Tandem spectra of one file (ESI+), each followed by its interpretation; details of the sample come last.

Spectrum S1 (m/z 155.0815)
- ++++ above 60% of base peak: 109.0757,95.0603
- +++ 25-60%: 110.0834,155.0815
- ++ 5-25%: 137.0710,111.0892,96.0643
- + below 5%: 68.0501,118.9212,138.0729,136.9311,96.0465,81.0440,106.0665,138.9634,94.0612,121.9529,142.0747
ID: Likely formula C7H10N2O2 ([M+H]+, ion C7H11N2O2+). Estimated probability 0.85. Eluted at 16 s.
Possible structures for C7H10N2O2 [M+H]+ (probability): 3-(3-methylimidazol-4-yl)propanoic acid, Cn1cncc1CCC(=O)O: 15% | none of these: 85%
Peaks: 68.0501: C4H6N+ (C3H5NO2 lost) | 95.0603: C5H7N2+ (C2H4O2 lost) | 109.0757: C6H9N2+ (CH2O2 lost) | 137.0710: C7H9N2O+ (H2O lost) | 155.0815: precursor

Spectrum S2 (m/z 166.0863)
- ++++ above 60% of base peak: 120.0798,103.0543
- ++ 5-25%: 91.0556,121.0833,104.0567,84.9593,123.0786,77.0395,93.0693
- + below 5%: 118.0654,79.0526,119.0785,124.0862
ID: [M+H]+, C9H11NO2, NC(Cc1ccccc1)C(=O)O, Phenylalanine [level 2]. Compound class: Organic acids and derivatives / Carboxylic acids and derivatives. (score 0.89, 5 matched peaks). Eluted at 32 s.
Peaks: 93.0693: C7H9+ (C2H3NO2 lost) | 103.0543: C8H7+ (CH5NO2 lost)

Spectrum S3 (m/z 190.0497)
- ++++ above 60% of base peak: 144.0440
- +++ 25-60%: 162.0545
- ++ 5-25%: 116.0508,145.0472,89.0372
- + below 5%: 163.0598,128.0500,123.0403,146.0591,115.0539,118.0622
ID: Putatively Kynurenic acid (C10H7NO3, [M+H]+): C(=O)(O)c1cc(=O)c2ccccc2[nH]1. Belongs to Organoheterocyclic compounds > Quinolines and derivatives. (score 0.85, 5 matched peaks). Eluted at 49 s.
Peaks: 144.0440: C9H6NO+ (CH2O2 lost) | 162.0545: C9H8NO2+ (CO lost)

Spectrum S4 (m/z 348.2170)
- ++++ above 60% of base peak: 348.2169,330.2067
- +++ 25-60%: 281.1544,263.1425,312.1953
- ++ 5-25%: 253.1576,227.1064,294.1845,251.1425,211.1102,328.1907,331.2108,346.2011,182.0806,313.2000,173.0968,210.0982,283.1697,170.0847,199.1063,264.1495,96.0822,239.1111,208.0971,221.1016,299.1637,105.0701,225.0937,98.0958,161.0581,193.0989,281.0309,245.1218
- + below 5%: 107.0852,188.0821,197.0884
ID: Likely formula C20H29NO4 ([M+H]+, ion C20H30NO4+). Estimated probability 0.92. Eluted at 175 s.
Possible structures for C20H29NO4 [M+H]+ (probability): C=C1CC23CCC4C5(C)CNC6C4(CC(O)C5)C2C(O)C1C(O)C63O (in silico): 8% | C=C1CC23CCC4C5(C)CNC6C2C(O)C1C(O)C3(O)C64CC(O)C5 (in silico): 3% | none of these: 89%
Peaks: 98.0958: C6H12N+ | 105.0701: C8H9+ | 107.0852: C8H11+ | 173.0968: C12H13O+ | 182.0806: C9H12NO3+ | 208.0971: C11H14NO3+ | 251.1425: C18H19O+ (C2H11NO3 lost) | 253.1576: C18H21O+ (C2H9NO3 lost) | 263.1425: C19H19O+ (CH11NO3 lost) | 281.1544: C19H21O2+ (CH9NO2 lost) | 283.1697: C19H23O2+ (CH7NO2 lost) | 294.1845: C20H24NO+ (3 H2O lost) | 299.1637: C19H23O3+ (CH7NO lost) | 312.1953: C20H26NO2+ (2 H2O lost) | 330.2067: C20H28NO3+ (H2O lost) | 348.2169: precursor

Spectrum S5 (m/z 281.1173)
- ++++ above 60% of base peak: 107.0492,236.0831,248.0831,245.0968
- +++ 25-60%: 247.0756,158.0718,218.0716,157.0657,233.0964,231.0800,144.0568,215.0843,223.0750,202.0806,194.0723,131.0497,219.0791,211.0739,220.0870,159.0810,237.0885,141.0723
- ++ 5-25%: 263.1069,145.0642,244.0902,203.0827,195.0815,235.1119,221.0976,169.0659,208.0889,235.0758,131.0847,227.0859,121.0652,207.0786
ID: Ion formula C18H17O3+; adduct and structure open. Estimated probability 1.00. Eluted at 183 s.
Peaks: 107.0492: C7H7O+ | 121.0652: C8H9O+ | 131.0497: C9H7O+ | 131.0847: C10H11+ | 144.0568: C10H8O+• | 145.0642: C10H9O+ | 157.0657: C11H9O+ | 158.0718: C11H10O+• | 159.0810: C11H11O+ | 194.0723: C14H10O+• | 195.0815: C14H11O+ (C4H6O2 lost) | 208.0889: C15H12O+• | 218.0716: C16H10O+• | 223.0750: C15H11O2+ (C3H6O lost) | 227.0859: C18H11+ (3 H2O lost) | 231.0800: C17H11O+ (CH6O2 lost) | 233.0964: C17H13O+ (CH4O2 lost) | 235.0758: C16H11O2+ (C2H6O lost) | 235.1119: C17H15O+ (CH2O2 lost) | 236.0831: C16H12O2+• | 245.0968: C18H13O+ (2 H2O lost) | 247.0756: C17H11O2+ (CH6O lost) | 248.0831: C17H12O2+• | 263.1069: C18H15O2+ (H2O lost)

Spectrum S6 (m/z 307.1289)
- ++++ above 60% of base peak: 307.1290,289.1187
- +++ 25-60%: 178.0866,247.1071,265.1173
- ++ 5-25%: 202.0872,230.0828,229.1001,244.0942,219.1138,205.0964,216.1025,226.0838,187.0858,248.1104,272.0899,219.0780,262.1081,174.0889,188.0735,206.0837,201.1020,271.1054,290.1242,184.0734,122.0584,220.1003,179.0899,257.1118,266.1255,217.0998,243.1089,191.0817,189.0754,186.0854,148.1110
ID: Ion formula C15H19N2O5+; adduct and structure open. Estimated probability 0.98. Eluted at 187 s.
Peaks: 178.0866: C10H12NO2+ | 184.0734: C9H12O4+• | 187.0858: C11H11N2O+ | 189.0754: C8H13O5+ | 191.0817: C10H11N2O2+ | 201.1020: C12H13N2O+ | 202.0872: C12H12NO2+ | 205.0964: C11H13N2O2+ | 206.0837: C14H10N2+• | 216.1025: C13H14NO2+ (C2H5NO3 lost) | 219.1138: C12H15N2O2+ (C3H4O3 lost) | 226.0838: C11H14O5+• | 247.1071: C13H15N2O3+ (C2H4O2 lost) | 262.1081: C14H16NO4+ (CH3NO lost) | 265.1173: C13H17N2O4+ (C2H2O lost) | 289.1187: C15H17N2O4+ (H2O lost) | 307.1290: precursor

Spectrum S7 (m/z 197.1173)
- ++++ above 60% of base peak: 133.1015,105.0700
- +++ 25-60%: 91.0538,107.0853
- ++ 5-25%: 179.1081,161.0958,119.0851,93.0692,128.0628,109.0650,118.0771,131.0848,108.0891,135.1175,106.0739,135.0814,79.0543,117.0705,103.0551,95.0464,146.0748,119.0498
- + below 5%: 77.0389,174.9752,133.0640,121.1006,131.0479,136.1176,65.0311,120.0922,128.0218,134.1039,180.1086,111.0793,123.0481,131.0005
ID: Tentative: Loliolide (C11H16O3, [M+H]+), C1(=O)C=C2C(C)(C)CC(O)CC2(C)O1, or a close isomer. Belongs to Organoheterocyclic compounds / Benzofurans. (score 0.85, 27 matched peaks). Eluted at 198 s.
Peaks: 77.0389: C6H5+ | 79.0543: C6H7+ | 91.0538: C7H7+ | 93.0692: C7H9+ | 103.0551: C8H7+ (C3H10O3 lost) | 105.0700: C8H9+ (C3H8O3 lost) | 107.0853: C8H11+ (C3H6O3 lost) | 109.0650: C7H9O+ (C4H8O2 lost) | 117.0705: C9H9+ (C2H8O3 lost) | 119.0851: C9H11+ (C2H6O3 lost) | 131.0848: C10H11+ (CH6O3 lost) | 133.0640: C9H9O+ (C2H8O2 lost) | 133.1015: C10H13+ (CH2O2 + H2O lost) | 135.0814: C9H11O+ (C2H6O2 lost) | 135.1175: C10H15+ (CH2O3 lost) | 161.0958: C11H13O+ (2 H2O lost)

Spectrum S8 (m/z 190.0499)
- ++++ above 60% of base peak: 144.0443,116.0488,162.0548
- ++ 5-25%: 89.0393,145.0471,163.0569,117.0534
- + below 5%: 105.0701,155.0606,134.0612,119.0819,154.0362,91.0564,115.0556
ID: Kynurenic acid, C10H7NO3, [M+H]+, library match (level 2). SMILES O=C(O)c1cc(=O)c2ccccc2[nH]1. Compound class: Organoheterocyclic compounds / Quinolines and derivatives. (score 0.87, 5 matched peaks). Eluted at 203 s.
Peaks: 89.0393: C7H5+ | 116.0488: C8H6N+ (C2H2O3 lost) | 144.0443: C9H6NO+ (CH2O2 lost) | 162.0548: C9H8NO2+ (CO lost)

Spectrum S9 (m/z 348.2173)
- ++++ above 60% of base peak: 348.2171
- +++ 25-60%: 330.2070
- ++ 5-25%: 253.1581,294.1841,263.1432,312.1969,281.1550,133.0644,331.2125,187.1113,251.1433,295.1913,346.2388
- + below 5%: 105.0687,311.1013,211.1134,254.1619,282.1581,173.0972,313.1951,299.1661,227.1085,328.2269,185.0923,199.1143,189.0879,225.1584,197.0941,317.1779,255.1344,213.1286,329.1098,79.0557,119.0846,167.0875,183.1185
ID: Ion formula C20H30NO4+; adduct and structure open. Estimated probability 0.99. Eluted at 213 s.
Peaks: 119.0846: C9H11+ | 133.0644: C9H9O+ | 187.1113: C13H15O+ | 251.1433: C18H19O+ (C2H11NO3 lost) | 253.1581: C18H21O+ (C2H9NO3 lost) | 263.1432: C19H19O+ (CH11NO3 lost) | 281.1550: C19H21O2+ (CH9NO2 lost) | 294.1841: C20H24NO+ (3 H2O lost) | 295.1913: C17H27O4+ (C3H3N lost) | 312.1969: C20H26NO2+ (2 H2O lost) | 330.2070: C20H28NO3+ (H2O lost) | 348.2171: precursor

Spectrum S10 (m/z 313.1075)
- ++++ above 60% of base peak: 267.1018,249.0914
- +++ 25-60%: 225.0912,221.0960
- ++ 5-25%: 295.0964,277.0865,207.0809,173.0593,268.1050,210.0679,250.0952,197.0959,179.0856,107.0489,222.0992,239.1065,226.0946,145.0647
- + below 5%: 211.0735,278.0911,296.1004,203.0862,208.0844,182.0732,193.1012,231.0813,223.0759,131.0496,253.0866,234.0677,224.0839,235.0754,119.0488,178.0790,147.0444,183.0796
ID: Ion formula C18H17O5+; adduct and structure open. Estimated probability 1.00. Eluted at 223 s.
Peaks: 107.0489: C7H7O+ | 145.0647: C10H9O+ | 173.0593: C11H9O2+ | 179.0856: C14H11+ | 197.0959: C14H13O+ | 207.0809: C15H11O+ | 210.0679: C14H10O2+• | 221.0960: C16H13O+ (C2H4O4 lost) | 225.0912: C15H13O2+ (C3H4O3 lost) | 239.1065: C16H15O2+ (C2H2O3 lost) | 249.0914: C17H13O2+ (CH2O2 + H2O lost) | 267.1018: C17H15O3+ (CH2O2 lost) | 277.0865: C18H13O3+ (2 H2O lost) | 295.0964: C18H15O4+ (H2O lost)

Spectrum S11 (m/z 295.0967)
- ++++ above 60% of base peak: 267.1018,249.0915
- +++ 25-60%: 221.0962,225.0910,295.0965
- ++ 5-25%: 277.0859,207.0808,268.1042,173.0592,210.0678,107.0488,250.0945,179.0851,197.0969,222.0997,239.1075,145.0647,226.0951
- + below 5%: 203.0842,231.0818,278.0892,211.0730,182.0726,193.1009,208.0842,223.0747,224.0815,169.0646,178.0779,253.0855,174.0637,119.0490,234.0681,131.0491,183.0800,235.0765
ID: Ion formula C18H15O4+; adduct and structure open. Estimated probability 1.00. Eluted at 223 s.
Peaks: 107.0488: C7H7O+ | 145.0647: C10H9O+ | 173.0592: C11H9O2+ | 179.0851: C14H11+ | 197.0969: C14H13O+ (C4H2O3 lost) | 207.0808: C15H11O+ (C3H4O3 lost) | 210.0678: C14H10O2+• | 221.0962: C16H13O+ (C2H2O3 lost) | 225.0910: C15H13O2+ (C3H2O2 lost) | 239.1075: C16H15O2+ (C2O2 lost) | 249.0915: C17H13O2+ (CH2O2 lost) | 267.1018: C17H15O3+ (CO lost) | 277.0859: C18H13O3+ (H2O lost) | 295.0965: precursor

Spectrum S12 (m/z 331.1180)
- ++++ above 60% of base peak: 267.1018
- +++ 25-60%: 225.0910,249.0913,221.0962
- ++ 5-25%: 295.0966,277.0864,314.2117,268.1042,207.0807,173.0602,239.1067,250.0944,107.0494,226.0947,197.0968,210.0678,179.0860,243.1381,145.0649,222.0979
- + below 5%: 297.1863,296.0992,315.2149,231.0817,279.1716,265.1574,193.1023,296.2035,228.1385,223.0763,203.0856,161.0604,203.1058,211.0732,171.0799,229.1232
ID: Likely formula C18H18O6 ([M+H]+, ion C18H19O6+). Estimated probability 0.98. Eluted at 225 s.
Peaks: 107.0494: C7H7O+ | 145.0649: C10H9O+ | 173.0602: C11H9O2+ | 179.0860: C14H11+ | 197.0968: C14H13O+ | 207.0807: C15H11O+ | 221.0962: C16H13O+ | 225.0910: C15H13O2+ | 239.1067: C16H15O2+ (C2H4O4 lost) | 243.1381: C16H19O2+ (C2O4 lost) | 249.0913: C17H13O2+ (CH6O4 lost) | 267.1018: C17H15O3+ (CH2O2 + H2O lost) | 277.0864: C18H13O3+ (3 H2O lost) | 295.0966: C18H15O4+ (2 H2O lost)

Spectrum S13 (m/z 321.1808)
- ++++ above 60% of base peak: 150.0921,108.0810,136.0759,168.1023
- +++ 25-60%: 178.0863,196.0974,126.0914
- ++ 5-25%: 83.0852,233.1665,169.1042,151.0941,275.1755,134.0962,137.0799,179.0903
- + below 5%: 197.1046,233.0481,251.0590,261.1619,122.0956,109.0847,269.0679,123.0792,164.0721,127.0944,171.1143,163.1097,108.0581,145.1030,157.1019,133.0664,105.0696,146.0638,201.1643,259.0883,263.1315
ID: Likely formula C17H24N2O4 ([M+H]+, ion C17H25N2O4+). Estimated probability 0.89. Eluted at 239 s.
Peaks: 83.0852: C6H11+ | 108.0810: C7H10N+ | 126.0914: C7H12NO+ | 134.0962: C9H12N+ | 136.0759: C8H10NO+ | 150.0921: C9H12NO+ | 168.1023: C9H14NO2+ | 178.0863: C10H12NO2+ | 196.0974: C10H14NO3+ | 275.1755: C16H23N2O2+ (CH2O2 lost)

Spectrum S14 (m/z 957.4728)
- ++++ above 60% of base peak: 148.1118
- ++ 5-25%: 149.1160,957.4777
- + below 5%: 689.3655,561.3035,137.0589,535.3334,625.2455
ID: No annotation. Eluted at 246 s.

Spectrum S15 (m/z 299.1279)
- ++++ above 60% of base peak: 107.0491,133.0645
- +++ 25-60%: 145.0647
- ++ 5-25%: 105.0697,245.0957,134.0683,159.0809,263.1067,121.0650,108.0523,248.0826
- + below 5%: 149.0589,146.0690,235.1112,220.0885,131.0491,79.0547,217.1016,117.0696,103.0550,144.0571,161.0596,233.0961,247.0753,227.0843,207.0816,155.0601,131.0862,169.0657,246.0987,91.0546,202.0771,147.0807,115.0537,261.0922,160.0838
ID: Enterolactone, C18H18O4, [M+H]+, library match (level 2). SMILES O=C1OCC(Cc2cccc(O)c2)C1Cc1cccc(O)c1. Compound class: Lignans, neolignans and related compounds > Furanoid lignans. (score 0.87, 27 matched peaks). Eluted at 268 s.
Peaks: 79.0547: C6H7+ | 91.0546: C7H7+ benzyl/tropylium | 103.0550: C8H7+ | 105.0697: C8H9+ | 107.0491: C7H7O+ | 115.0537: C9H7+ | 117.0696: C9H9+ | 121.0650: C8H9O+ | 133.0645: C9H9O+ | 145.0647: C10H9O+ | 149.0589: C9H9O2+ | 159.0809: C11H11O+ | 161.0596: C10H9O2+ | 217.1016: C17H13+ (CH6O4 lost) | 245.0957: C18H13O+ (3 H2O lost) | 247.0753: C17H11O2+ (CH8O2 lost)

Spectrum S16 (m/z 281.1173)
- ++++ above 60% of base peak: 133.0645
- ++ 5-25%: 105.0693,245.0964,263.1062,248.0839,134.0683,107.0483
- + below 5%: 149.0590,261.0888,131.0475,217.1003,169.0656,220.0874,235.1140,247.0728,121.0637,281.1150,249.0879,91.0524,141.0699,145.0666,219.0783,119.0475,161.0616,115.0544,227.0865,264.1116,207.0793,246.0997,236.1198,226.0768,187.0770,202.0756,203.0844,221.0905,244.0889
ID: Ion formula C18H17O3+; adduct and structure open. Likely class: Furanoid lignans. Estimated probability 1.00. Eluted at 269 s.
Peaks: 105.0693: C8H9+ | 107.0483: C7H7O+ | 133.0645: C9H9O+ | 149.0590: C9H9O2+ | 245.0964: C18H13O+ (2 H2O lost) | 248.0839: C17H12O2+• | 263.1062: C18H15O2+ (H2O lost) | 281.1150: precursor

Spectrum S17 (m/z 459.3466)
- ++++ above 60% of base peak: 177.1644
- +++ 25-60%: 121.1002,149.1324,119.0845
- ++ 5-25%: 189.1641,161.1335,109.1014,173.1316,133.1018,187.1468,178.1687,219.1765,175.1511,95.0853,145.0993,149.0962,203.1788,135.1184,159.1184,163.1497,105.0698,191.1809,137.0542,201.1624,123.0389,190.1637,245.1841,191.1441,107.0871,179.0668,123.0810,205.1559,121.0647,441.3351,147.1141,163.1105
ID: Likely formula C29H46O4 ([M+H]+, ion C29H47O4+). Likely class: Prenol lipids. Estimated probability 0.91. Eluted at 341 s.
Peaks: 95.0853: C7H11+ | 105.0698: C8H9+ | 109.1014: C8H13+ | 121.0647: C8H9O+ | 123.0810: C8H11O+ | 133.1018: C10H13+ | 149.0962: C10H13O+ | 149.1324: C11H17+ | 161.1335: C12H17+ | 173.1316: C13H17+ | 177.1644: C13H21+ | 189.1641: C14H21+ | 203.1788: C15H23+ | 441.3351: C29H45O3+ (H2O lost)

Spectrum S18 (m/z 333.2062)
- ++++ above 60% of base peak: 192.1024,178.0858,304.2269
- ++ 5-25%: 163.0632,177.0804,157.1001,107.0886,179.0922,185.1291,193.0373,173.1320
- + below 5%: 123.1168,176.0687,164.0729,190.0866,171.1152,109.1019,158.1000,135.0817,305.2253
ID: No annotation. Eluted at 353 s.

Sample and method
Organism: Ceratotherium simum simum
MS platform: maXis
Preparation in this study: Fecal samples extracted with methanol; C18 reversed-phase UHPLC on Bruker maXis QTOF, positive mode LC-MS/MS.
Extract: methanol
Method: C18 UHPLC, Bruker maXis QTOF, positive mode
Material: feces
Project: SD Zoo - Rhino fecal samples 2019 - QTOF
